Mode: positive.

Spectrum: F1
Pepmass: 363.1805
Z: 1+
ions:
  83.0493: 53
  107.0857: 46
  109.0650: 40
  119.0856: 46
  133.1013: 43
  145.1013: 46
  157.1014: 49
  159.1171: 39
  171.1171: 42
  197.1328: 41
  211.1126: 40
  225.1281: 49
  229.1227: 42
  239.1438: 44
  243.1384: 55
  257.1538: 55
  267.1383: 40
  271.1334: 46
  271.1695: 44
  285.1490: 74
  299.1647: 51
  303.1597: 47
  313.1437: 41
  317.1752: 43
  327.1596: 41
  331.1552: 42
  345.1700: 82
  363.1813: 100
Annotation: The ion is C20H27O6+. Elutes at 8.1 min.
Fragment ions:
363.1813 = C20H27O6+ precursor
345.1700 = C20H25O5+
331.1552 = C19H23O5+
327.1596 = C20H23O4+
317.1752 = C19H25O4+
313.1437 = C19H21O4+
303.1597 = C18H23O4+
299.1647 = C19H23O3+
285.1490 = C18H21O3+
271.1695 = C18H23O2+
271.1334 = C17H19O3+
267.1383 = C18H19O2+
257.1538 = C17H21O2+
243.1384 = C16H19O2+
239.1438 = C17H19O+
229.1227 = C15H17O2+
225.1281 = C16H17O+
211.1126 = C15H15O+
197.1328 = C15H17+
171.1171 = C13H15+
159.1171 = C12H15+
157.1014 = C12H13+
145.1013 = C11H13+
133.1013 = C10H13+
119.0856 = C9H11+
109.0650 = C7H9O+
107.0857 = C8H11+
83.0493 = C5H7O+

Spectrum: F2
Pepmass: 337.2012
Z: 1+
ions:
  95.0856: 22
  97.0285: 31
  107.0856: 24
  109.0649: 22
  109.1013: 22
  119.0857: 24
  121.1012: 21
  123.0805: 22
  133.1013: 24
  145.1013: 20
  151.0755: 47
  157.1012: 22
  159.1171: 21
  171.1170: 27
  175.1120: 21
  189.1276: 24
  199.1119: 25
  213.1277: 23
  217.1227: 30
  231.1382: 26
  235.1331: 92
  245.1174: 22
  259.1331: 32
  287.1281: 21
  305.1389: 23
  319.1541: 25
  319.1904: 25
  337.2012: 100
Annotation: The ion is C19H29O5+. Elutes at 8.1 min.
Fragment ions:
337.2012 = C19H29O5+ precursor
319.1904 = C19H27O4+
259.1331 = C16H19O3+
235.1331 = C14H19O3+
231.1382 = C15H19O2+
217.1227 = C14H17O2+
189.1276 = C13H17O+
175.1120 = C12H15O+
171.1170 = C13H15+
159.1171 = C12H15+
157.1012 = C12H13+
151.0755 = C9H11O2+
145.1013 = C11H13+
133.1013 = C10H13+
123.0805 = C8H11O+
121.1012 = C9H13+
119.0857 = C9H11+
109.1013 = C8H13+
109.0649 = C7H9O+
107.0856 = C8H11+
97.0285 = C5H5O2+
95.0856 = C7H11+

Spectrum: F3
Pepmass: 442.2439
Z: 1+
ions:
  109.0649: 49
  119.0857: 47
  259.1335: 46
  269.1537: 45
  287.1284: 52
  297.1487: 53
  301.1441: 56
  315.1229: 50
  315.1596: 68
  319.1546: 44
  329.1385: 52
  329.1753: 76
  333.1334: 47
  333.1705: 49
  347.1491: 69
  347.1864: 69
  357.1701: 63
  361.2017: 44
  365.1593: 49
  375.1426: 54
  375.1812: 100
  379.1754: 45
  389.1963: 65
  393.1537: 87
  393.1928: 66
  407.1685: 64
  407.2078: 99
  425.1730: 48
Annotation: C22H36NO8+; most likely C22H32O8 as [M+NH4]+. No structure assigned. Elutes at 8.1 min.
Fragment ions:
407.2078 = C22H31O7+
389.1963 = C22H29O6+
379.1754 = C20H27O7+
375.1812 = C21H27O6+
365.1593 = C19H25O7+
361.2017 = C21H29O5+
357.1701 = C21H25O5+
347.1864 = C20H27O5+
347.1491 = C19H23O6+
333.1705 = C19H25O5+
329.1753 = C20H25O4+
329.1385 = C19H21O5+
315.1596 = C19H23O4+
297.1487 = C19H21O3+
119.0857 = C9H11+
109.0649 = C7H9O+

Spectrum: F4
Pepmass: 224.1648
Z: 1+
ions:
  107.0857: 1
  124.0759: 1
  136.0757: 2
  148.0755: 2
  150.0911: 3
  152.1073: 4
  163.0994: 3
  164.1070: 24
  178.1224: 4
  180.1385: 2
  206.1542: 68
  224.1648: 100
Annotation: The ion is C13H22NO2+. Elutes at 8.1 min.
Fragment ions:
224.1648 = C13H22NO2+ precursor
206.1542 = C13H20NO+
178.1224 = C11H16NO+
164.1070 = C10H14NO+
152.1073 = C9H14NO+
150.0911 = C9H12NO+

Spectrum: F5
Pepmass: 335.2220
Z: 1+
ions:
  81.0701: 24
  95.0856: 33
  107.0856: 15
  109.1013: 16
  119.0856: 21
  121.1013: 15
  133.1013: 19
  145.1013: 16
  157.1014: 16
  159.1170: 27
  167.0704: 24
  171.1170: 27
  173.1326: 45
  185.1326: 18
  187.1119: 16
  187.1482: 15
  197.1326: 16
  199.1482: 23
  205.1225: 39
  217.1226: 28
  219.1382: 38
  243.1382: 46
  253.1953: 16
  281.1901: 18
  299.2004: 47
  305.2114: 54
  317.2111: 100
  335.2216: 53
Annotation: The ion is C20H31O4+. Elutes at 8.1 min.
Fragment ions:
335.2216 = C20H31O4+ precursor
317.2111 = C20H29O3+
305.2114 = C19H29O3+
299.2004 = C20H27O2+
281.1901 = C20H25O+
253.1953 = C19H25+
219.1382 = C14H19O2+
217.1226 = C14H17O2+
205.1225 = C13H17O2+
199.1482 = C15H19+
187.1482 = C14H19+
187.1119 = C13H15O+
185.1326 = C14H17+
173.1326 = C13H17+
171.1170 = C13H15+
167.0704 = C9H11O3+
159.1170 = C12H15+
157.1014 = C12H13+
145.1013 = C11H13+
133.1013 = C10H13+
121.1013 = C9H13+
119.0856 = C9H11+
109.1013 = C8H13+
107.0856 = C8H11+
95.0856 = C7H11+
81.0701 = C6H9+

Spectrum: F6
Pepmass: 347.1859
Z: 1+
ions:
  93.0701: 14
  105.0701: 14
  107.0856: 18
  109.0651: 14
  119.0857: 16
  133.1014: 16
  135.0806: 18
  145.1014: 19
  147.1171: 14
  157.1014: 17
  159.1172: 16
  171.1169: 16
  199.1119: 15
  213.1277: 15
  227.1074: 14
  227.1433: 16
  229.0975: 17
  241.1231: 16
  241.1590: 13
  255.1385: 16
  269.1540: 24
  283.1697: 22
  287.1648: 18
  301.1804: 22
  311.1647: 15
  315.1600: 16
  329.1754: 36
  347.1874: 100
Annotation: The ion is C20H27O5+. Elutes at 8.2 min.
Fragment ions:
347.1874 = C20H27O5+ precursor
329.1754 = C20H25O4+
315.1600 = C19H23O4+
311.1647 = C20H23O3+
301.1804 = C19H25O3+
287.1648 = C18H23O3+
283.1697 = C19H23O2+
269.1540 = C18H21O2+
255.1385 = C17H19O2+
241.1590 = C17H21O+
241.1231 = C16H17O2+
227.1433 = C16H19O+
227.1074 = C15H15O2+
213.1277 = C15H17O+
199.1119 = C14H15O+
171.1169 = C13H15+
159.1172 = C12H15+
157.1014 = C12H13+
147.1171 = C11H15+
145.1014 = C11H13+
135.0806 = C9H11O+
133.1014 = C10H13+
119.0857 = C9H11+
109.0651 = C7H9O+
107.0856 = C8H11+
105.0701 = C8H9+
93.0701 = C7H9+

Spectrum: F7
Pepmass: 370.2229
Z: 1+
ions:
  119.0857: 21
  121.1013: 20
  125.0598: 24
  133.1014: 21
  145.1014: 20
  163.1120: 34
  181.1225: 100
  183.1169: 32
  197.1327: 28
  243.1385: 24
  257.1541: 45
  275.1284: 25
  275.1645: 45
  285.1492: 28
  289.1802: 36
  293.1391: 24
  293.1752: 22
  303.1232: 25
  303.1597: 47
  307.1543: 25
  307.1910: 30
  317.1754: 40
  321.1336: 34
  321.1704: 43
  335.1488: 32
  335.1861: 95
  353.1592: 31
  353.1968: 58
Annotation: C19H32NO6+; most likely C19H28O6 as [M+NH4]+. No structure assigned. Elutes at 8.2 min.
Fragment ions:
353.1968 = C19H29O6+
335.1861 = C19H27O5+
321.1704 = C18H25O5+
317.1754 = C19H25O4+
307.1910 = C18H27O4+
307.1543 = C17H23O5+
303.1597 = C18H23O4+
293.1752 = C17H25O4+
293.1391 = C16H21O5+
289.1802 = C18H25O3+
285.1492 = C18H21O3+
275.1645 = C17H23O3+
275.1284 = C16H19O4+
257.1541 = C17H21O2+
243.1385 = C16H19O2+
197.1327 = C15H17+
183.1169 = C14H15+
181.1225 = C11H17O2+
163.1120 = C11H15O+
145.1014 = C11H13+
133.1014 = C10H13+
125.0598 = C7H9O2+
121.1013 = C9H13+
119.0857 = C9H11+

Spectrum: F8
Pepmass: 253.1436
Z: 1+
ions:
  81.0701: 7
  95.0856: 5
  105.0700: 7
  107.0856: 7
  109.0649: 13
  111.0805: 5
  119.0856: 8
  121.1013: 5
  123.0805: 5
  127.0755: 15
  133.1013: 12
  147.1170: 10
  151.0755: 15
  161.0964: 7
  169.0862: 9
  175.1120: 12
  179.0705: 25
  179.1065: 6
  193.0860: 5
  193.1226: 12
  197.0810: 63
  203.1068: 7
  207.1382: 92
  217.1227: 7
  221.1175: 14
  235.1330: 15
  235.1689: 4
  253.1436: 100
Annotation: C14H21O4+; most likely C14H20O4 as [M+H]+. No structure assigned. Elutes at 8.3 min.
Fragment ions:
253.1436 = C14H21O4+ precursor
235.1330 = C14H19O3+
221.1175 = C13H17O3+
217.1227 = C14H17O2+
207.1382 = C13H19O2+
203.1068 = C13H15O2+
197.0810 = C10H13O4+
193.1226 = C12H17O2+
193.0860 = C11H13O3+
179.1065 = C11H15O2+
179.0705 = C10H11O3+
175.1120 = C12H15O+
169.0862 = C9H13O3+
161.0964 = C11H13O+
151.0755 = C9H11O2+
147.1170 = C11H15+
133.1013 = C10H13+
127.0755 = C7H11O2+
123.0805 = C8H11O+
121.1013 = C9H13+
119.0856 = C9H11+
111.0805 = C7H11O+
109.0649 = C7H9O+
107.0856 = C8H11+
105.0700 = C8H9+
95.0856 = C7H11+
81.0701 = C6H9+

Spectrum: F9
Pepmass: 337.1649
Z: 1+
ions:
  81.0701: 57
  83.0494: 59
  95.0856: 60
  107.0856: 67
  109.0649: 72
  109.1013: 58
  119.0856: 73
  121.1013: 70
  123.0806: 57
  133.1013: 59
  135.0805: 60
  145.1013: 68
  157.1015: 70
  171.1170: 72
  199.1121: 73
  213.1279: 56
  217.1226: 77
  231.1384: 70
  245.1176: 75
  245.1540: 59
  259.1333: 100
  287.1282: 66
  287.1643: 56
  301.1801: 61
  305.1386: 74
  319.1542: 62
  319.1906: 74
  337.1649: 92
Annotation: The ion is C18H25O6+. Elutes at 8.3 min.
Fragment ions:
337.1649 = C18H25O6+ precursor
319.1542 = C18H23O5+
305.1386 = C17H21O5+
287.1282 = C17H19O4+
259.1333 = C16H19O3+
245.1540 = C16H21O2+
245.1176 = C15H17O3+
231.1384 = C15H19O2+
217.1226 = C14H17O2+
213.1279 = C15H17O+
199.1121 = C14H15O+
171.1170 = C13H15+
157.1015 = C12H13+
145.1013 = C11H13+
135.0805 = C9H11O+
133.1013 = C10H13+
123.0806 = C8H11O+
121.1013 = C9H13+
119.0856 = C9H11+
109.1013 = C8H13+
109.0649 = C7H9O+
107.0856 = C8H11+
95.0856 = C7H11+
83.0494 = C5H7O+
81.0701 = C6H9+

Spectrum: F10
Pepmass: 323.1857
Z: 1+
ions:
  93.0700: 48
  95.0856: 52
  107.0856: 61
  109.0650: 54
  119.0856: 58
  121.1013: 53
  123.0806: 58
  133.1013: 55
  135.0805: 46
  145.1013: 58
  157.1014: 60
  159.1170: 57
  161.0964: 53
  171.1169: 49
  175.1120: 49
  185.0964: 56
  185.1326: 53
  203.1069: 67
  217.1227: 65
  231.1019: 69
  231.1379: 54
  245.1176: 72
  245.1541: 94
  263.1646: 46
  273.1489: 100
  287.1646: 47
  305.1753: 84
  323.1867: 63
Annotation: The ion is C18H27O5+. Elutes at 8.3 min.
Fragment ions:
323.1867 = C18H27O5+ precursor
305.1753 = C18H25O4+
287.1646 = C18H23O3+
273.1489 = C17H21O3+
263.1646 = C16H23O3+
245.1541 = C16H21O2+
245.1176 = C15H17O3+
231.1379 = C15H19O2+
217.1227 = C14H17O2+
203.1069 = C13H15O2+
185.1326 = C14H17+
175.1120 = C12H15O+
171.1169 = C13H15+
161.0964 = C11H13O+
159.1170 = C12H15+
157.1014 = C12H13+
145.1013 = C11H13+
135.0805 = C9H11O+
133.1013 = C10H13+
123.0806 = C8H11O+
121.1013 = C9H13+
119.0856 = C9H11+
109.0650 = C7H9O+
107.0856 = C8H11+
95.0856 = C7H11+
93.0700 = C7H9+

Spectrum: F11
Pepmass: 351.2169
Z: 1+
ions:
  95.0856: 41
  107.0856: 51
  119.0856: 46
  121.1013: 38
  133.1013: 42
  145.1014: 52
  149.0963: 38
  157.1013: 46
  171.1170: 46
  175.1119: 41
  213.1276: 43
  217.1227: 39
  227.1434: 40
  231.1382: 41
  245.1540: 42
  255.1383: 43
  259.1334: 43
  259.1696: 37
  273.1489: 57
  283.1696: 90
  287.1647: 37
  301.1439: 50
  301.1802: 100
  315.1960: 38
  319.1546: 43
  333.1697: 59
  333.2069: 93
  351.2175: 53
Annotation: The ion is C20H31O5+. Elutes at 8.3 min.
Fragment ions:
351.2175 = C20H31O5+ precursor
333.2069 = C20H29O4+
315.1960 = C20H27O3+
301.1802 = C19H25O3+
287.1647 = C18H23O3+
283.1696 = C19H23O2+
273.1489 = C17H21O3+
259.1696 = C17H23O2+
255.1383 = C17H19O2+
245.1540 = C16H21O2+
231.1382 = C15H19O2+
217.1227 = C14H17O2+
175.1119 = C12H15O+
171.1170 = C13H15+
157.1013 = C12H13+
149.0963 = C10H13O+
145.1014 = C11H13+
133.1013 = C10H13+
121.1013 = C9H13+
119.0856 = C9H11+
107.0856 = C8H11+
95.0856 = C7H11+

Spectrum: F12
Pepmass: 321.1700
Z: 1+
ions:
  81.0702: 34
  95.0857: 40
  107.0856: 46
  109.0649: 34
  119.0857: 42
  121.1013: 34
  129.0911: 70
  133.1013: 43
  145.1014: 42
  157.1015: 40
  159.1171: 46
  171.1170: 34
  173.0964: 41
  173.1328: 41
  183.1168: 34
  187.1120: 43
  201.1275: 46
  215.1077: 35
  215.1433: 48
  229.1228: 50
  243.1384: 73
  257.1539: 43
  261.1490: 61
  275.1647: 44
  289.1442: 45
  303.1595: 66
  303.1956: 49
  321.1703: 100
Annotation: The ion is C18H25O5+. Elutes at 8.3 min.
Fragment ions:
321.1703 = C18H25O5+ precursor
303.1595 = C18H23O4+
289.1442 = C17H21O4+
275.1647 = C17H23O3+
261.1490 = C16H21O3+
257.1539 = C17H21O2+
243.1384 = C16H19O2+
229.1228 = C15H17O2+
215.1433 = C15H19O+
215.1077 = C14H15O2+
201.1275 = C14H17O+
187.1120 = C13H15O+
183.1168 = C14H15+
173.1328 = C13H17+
173.0964 = C12H13O+
171.1170 = C13H15+
159.1171 = C12H15+
157.1015 = C12H13+
145.1014 = C11H13+
133.1013 = C10H13+
129.0911 = C7H13O2+
121.1013 = C9H13+
119.0857 = C9H11+
109.0649 = C7H9O+
107.0856 = C8H11+
95.0857 = C7H11+
81.0702 = C6H9+

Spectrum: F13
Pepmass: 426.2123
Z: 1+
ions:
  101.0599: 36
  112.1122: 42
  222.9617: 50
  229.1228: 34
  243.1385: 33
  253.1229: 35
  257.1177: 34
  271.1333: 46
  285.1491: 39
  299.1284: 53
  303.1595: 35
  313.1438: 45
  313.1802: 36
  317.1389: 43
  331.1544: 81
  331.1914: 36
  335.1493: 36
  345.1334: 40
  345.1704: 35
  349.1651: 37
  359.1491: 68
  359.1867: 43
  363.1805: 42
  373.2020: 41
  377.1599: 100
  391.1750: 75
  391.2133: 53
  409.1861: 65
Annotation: The ion is C21H32NO8+. Elutes at 8.3 min.
Fragment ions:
409.1861 = C21H29O8+
391.1750 = C21H27O7+
377.1599 = C20H25O7+
363.1805 = C20H27O6+
359.1491 = C20H23O6+
349.1651 = C19H25O6+
345.1704 = C20H25O5+
345.1334 = C19H21O6+
335.1493 = C18H23O6+
331.1914 = C20H27O4+
331.1544 = C19H23O5+
317.1389 = C18H21O5+
313.1802 = C20H25O3+
313.1438 = C19H21O4+
303.1595 = C18H23O4+
299.1284 = C18H19O4+
285.1491 = C18H21O3+
243.1385 = C16H19O2+
229.1228 = C15H17O2+
101.0599 = C5H9O2+

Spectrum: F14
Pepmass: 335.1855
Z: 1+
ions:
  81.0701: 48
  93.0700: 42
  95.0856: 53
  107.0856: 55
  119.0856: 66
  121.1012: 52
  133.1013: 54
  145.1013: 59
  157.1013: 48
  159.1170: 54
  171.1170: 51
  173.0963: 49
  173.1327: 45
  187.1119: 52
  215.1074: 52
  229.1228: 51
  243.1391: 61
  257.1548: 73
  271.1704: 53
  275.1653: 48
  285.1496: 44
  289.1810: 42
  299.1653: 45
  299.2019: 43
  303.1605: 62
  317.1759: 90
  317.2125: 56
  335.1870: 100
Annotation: The ion is C19H27O5+. Elutes at 8.4 min.
Fragment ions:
335.1870 = C19H27O5+ precursor
317.1759 = C19H25O4+
303.1605 = C18H23O4+
299.1653 = C19H23O3+
289.1810 = C18H25O3+
285.1496 = C18H21O3+
275.1653 = C17H23O3+
271.1704 = C18H23O2+
257.1548 = C17H21O2+
243.1391 = C16H19O2+
229.1228 = C15H17O2+
215.1074 = C14H15O2+
187.1119 = C13H15O+
173.1327 = C13H17+
173.0963 = C12H13O+
171.1170 = C13H15+
159.1170 = C12H15+
157.1013 = C12H13+
145.1013 = C11H13+
133.1013 = C10H13+
121.1012 = C9H13+
119.0856 = C9H11+
107.0856 = C8H11+
95.0856 = C7H11+
93.0700 = C7H9+
81.0701 = C6H9+

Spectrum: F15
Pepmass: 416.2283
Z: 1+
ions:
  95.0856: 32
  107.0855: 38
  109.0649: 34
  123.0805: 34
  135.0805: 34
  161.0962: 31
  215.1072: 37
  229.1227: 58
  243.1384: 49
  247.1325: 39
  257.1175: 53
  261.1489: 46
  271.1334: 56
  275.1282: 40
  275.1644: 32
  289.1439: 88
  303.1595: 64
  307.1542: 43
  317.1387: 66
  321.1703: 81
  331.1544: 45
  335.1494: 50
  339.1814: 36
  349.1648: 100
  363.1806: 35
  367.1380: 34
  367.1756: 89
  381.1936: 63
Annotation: C20H34NO8+; most likely C20H30O8 as [M+NH4]+. No structure assigned. Elutes at 8.4 min.
Fragment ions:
367.1756 = C19H27O7+
363.1806 = C20H27O6+
349.1648 = C19H25O6+
339.1814 = C18H27O6+
335.1494 = C18H23O6+
331.1544 = C19H23O5+
321.1703 = C18H25O5+
317.1387 = C18H21O5+
307.1542 = C17H23O5+
303.1595 = C18H23O4+
289.1439 = C17H21O4+
275.1644 = C17H23O3+
271.1334 = C17H19O3+
215.1072 = C14H15O2+
161.0962 = C11H13O+
135.0805 = C9H11O+
123.0805 = C8H11O+
109.0649 = C7H9O+
107.0855 = C8H11+
95.0856 = C7H11+

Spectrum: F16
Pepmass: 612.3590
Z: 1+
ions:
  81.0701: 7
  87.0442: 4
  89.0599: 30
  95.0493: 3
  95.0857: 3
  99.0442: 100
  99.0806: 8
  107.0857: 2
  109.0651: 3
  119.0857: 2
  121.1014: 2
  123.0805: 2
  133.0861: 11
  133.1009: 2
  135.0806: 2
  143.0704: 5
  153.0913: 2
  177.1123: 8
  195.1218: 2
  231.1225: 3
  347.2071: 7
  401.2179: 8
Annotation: C28H54NO13+; most likely C28H50O13 as [M+NH4]+. No structure assigned. Elutes at 8.4 min.
Fragment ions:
347.2071 = C17H31O7+
177.1123 = C8H17O4+
143.0704 = C7H11O3+
133.0861 = C6H13O3+
99.0806 = C6H11O+
99.0442 = C5H7O2+
89.0599 = C4H9O2+
87.0442 = C4H7O2+
81.0701 = C6H9+

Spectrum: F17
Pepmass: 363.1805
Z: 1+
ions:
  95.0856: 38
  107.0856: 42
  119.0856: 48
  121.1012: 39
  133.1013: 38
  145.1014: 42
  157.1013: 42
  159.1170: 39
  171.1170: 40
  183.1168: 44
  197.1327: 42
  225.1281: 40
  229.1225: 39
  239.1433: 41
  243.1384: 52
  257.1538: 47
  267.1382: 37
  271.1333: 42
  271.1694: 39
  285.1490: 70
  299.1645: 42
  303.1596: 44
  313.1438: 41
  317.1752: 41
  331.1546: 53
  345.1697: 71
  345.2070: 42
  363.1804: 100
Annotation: The ion is C20H27O6+. Elutes at 8.4 min.
Fragment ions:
363.1804 = C20H27O6+ precursor
345.1697 = C20H25O5+
331.1546 = C19H23O5+
317.1752 = C19H25O4+
313.1438 = C19H21O4+
303.1596 = C18H23O4+
299.1645 = C19H23O3+
285.1490 = C18H21O3+
271.1694 = C18H23O2+
271.1333 = C17H19O3+
267.1382 = C18H19O2+
257.1538 = C17H21O2+
243.1384 = C16H19O2+
239.1433 = C17H19O+
229.1225 = C15H17O2+
225.1281 = C16H17O+
197.1327 = C15H17+
183.1168 = C14H15+
171.1170 = C13H15+
159.1170 = C12H15+
157.1013 = C12H13+
145.1014 = C11H13+
133.1013 = C10H13+
121.1012 = C9H13+
119.0856 = C9H11+
107.0856 = C8H11+
95.0856 = C7H11+

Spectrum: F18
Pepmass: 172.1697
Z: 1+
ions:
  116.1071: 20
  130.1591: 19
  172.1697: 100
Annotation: C10H22NO+; most likely C10H21NO as [M+H]+. No structure assigned. Elutes at 8.4 min.
Fragment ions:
172.1697 = C10H22NO+ precursor
130.1591 = C8H20N+
116.1071 = C6H14NO+
Ranked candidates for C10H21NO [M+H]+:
0.39 N,N-Dibutylacetamide, CCCCN(CCCC)C(C)=O
0.61 other

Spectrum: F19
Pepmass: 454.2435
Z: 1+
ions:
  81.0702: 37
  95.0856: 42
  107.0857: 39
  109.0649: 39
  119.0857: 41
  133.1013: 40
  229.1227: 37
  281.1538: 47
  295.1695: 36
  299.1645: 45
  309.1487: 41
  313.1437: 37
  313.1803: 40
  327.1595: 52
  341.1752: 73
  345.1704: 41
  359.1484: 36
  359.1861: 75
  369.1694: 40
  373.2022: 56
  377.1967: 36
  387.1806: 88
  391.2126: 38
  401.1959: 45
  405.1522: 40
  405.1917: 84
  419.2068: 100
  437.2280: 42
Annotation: C23H36NO8+; most likely C23H32O8 as [M+NH4]+. No structure assigned. Elutes at 8.5 min.
Fragment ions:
419.2068 = C23H31O7+
405.1917 = C22H29O7+
401.1959 = C23H29O6+
391.2126 = C22H31O6+
387.1806 = C22H27O6+
377.1967 = C21H29O6+
373.2022 = C22H29O5+
369.1694 = C22H25O5+
359.1861 = C21H27O5+
359.1484 = C20H23O6+
345.1704 = C20H25O5+
341.1752 = C21H25O4+
327.1595 = C20H23O4+
313.1803 = C20H25O3+
309.1487 = C20H21O3+
295.1695 = C20H23O2+
229.1227 = C15H17O2+
133.1013 = C10H13+
119.0857 = C9H11+
109.0649 = C7H9O+
107.0857 = C8H11+
95.0856 = C7H11+
81.0702 = C6H9+

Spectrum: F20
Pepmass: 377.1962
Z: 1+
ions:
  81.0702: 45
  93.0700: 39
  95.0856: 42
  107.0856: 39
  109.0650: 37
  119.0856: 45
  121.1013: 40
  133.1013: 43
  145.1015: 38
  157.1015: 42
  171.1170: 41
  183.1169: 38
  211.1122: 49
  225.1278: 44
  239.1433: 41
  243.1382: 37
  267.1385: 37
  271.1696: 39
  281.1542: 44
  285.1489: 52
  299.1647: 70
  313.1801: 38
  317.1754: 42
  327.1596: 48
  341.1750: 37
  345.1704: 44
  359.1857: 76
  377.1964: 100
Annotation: The ion is C21H29O6+. Elutes at 8.5 min.
Fragment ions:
377.1964 = C21H29O6+ precursor
359.1857 = C21H27O5+
345.1704 = C20H25O5+
341.1750 = C21H25O4+
327.1596 = C20H23O4+
317.1754 = C19H25O4+
313.1801 = C20H25O3+
299.1647 = C19H23O3+
285.1489 = C18H21O3+
281.1542 = C19H21O2+
271.1696 = C18H23O2+
267.1385 = C18H19O2+
243.1382 = C16H19O2+
239.1433 = C17H19O+
225.1278 = C16H17O+
211.1122 = C15H15O+
183.1169 = C14H15+
171.1170 = C13H15+
157.1015 = C12H13+
145.1015 = C11H13+
133.1013 = C10H13+
121.1013 = C9H13+
119.0856 = C9H11+
109.0650 = C7H9O+
107.0856 = C8H11+
95.0856 = C7H11+
93.0700 = C7H9+
81.0702 = C6H9+

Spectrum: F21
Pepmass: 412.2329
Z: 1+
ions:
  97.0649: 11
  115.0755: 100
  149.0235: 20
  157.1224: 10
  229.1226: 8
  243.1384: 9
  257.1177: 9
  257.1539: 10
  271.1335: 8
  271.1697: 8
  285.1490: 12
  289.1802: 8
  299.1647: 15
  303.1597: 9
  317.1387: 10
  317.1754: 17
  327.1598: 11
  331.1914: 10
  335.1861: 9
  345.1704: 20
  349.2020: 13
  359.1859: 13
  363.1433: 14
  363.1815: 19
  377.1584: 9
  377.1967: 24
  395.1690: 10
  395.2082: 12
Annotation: C21H34NO7+; most likely C21H30O7 as [M+NH4]+. No structure assigned. Elutes at 8.5 min.
Fragment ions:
395.2082 = C21H31O7+
377.1967 = C21H29O6+
363.1815 = C20H27O6+
359.1859 = C21H27O5+
349.2020 = C20H29O5+
345.1704 = C20H25O5+
335.1861 = C19H27O5+
331.1914 = C20H27O4+
327.1598 = C20H23O4+
317.1754 = C19H25O4+
317.1387 = C18H21O5+
303.1597 = C18H23O4+
299.1647 = C19H23O3+
289.1802 = C18H25O3+
285.1490 = C18H21O3+
271.1697 = C18H23O2+
157.1224 = C9H17O2+
149.0235 = C8H5O3+
115.0755 = C6H11O2+
97.0649 = C6H9O+

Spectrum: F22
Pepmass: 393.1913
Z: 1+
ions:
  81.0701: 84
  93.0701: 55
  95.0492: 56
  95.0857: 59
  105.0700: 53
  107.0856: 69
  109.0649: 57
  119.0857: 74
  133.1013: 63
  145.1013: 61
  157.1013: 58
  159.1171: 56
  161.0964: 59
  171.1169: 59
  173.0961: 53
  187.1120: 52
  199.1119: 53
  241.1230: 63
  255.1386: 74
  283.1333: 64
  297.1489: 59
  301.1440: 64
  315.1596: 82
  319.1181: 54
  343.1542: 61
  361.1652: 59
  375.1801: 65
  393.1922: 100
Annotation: The ion is C21H29O7+. Elutes at 8.6 min.
Fragment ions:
393.1922 = C21H29O7+ precursor
375.1801 = C21H27O6+
361.1652 = C20H25O6+
343.1542 = C20H23O5+
319.1181 = C17H19O6+
315.1596 = C19H23O4+
301.1440 = C18H21O4+
297.1489 = C19H21O3+
283.1333 = C18H19O3+
255.1386 = C17H19O2+
241.1230 = C16H17O2+
199.1119 = C14H15O+
187.1120 = C13H15O+
173.0961 = C12H13O+
171.1169 = C13H15+
161.0964 = C11H13O+
159.1171 = C12H15+
157.1013 = C12H13+
145.1013 = C11H13+
133.1013 = C10H13+
119.0857 = C9H11+
109.0649 = C7H9O+
107.0856 = C8H11+
105.0700 = C8H9+
95.0857 = C7H11+
95.0492 = C6H7O+
93.0701 = C7H9+
81.0701 = C6H9+

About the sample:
Source given for the study: environmental samples
Acquired on: Q Exactive
Study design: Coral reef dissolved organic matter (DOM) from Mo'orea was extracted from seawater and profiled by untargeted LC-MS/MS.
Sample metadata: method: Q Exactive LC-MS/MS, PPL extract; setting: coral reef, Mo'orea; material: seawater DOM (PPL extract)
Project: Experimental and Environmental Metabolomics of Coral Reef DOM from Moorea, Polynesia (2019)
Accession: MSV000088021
